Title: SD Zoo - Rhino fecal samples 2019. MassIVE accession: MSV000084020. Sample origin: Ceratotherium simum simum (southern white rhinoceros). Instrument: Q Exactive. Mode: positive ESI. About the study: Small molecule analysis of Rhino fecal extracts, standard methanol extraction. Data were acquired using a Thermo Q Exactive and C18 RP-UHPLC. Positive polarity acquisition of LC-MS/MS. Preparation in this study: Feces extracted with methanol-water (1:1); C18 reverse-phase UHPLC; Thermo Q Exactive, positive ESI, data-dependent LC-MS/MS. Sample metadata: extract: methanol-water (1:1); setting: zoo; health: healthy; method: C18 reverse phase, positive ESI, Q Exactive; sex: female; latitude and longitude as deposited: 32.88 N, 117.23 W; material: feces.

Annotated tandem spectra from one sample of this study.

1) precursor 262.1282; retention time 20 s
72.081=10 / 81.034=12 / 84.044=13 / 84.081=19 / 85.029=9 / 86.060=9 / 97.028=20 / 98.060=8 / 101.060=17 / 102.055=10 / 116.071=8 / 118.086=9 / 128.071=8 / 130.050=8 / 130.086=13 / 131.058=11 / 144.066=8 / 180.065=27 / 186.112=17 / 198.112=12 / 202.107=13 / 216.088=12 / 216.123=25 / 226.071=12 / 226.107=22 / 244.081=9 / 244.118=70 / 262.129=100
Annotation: Fragment formulas: 244.118 C11H18NO5+, 216.123 C10H18NO4+, 180.065 C9H10NO3+. The ion is C11H20NO6+.

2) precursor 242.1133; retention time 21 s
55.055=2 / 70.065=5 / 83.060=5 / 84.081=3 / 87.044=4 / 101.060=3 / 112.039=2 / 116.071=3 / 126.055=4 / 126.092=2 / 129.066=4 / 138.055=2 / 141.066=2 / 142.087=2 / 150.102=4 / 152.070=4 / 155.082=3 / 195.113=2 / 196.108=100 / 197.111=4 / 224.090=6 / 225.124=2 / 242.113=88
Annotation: Likely formula C10H15N3O4 ([M+H]+, ion C10H16N3O4+).
Candidates for C10H15N3O4 [M+H]+, with the chance of each: CCC(NC(Cc1cnc[nH]1)C(=O)O)C(=O)O 6%; 2-imino-3-methylene-5-(carboxy-threoninyl)pyrrolidine, C=C1CC(C(=O)NC(C(=O)O)C(C)O)NC1=N 3%; NC1CCC(=O)N2CCCC(C(=O)O)N2C1=O 3%; none of these 88%

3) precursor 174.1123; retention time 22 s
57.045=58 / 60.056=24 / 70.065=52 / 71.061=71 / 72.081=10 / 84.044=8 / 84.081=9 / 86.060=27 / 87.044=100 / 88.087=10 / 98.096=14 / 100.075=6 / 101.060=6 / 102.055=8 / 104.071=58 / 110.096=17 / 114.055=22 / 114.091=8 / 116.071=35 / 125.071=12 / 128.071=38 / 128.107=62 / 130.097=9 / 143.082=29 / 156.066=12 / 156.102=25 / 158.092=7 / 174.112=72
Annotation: Main product ions: 128.107 C7H14NO+, 104.071 C4H10NO2+, 87.044 C4H7O2+, 70.065 C4H8N+. Likely formula C8H15NO3 ([M+H]+, ion C8H16NO3+).
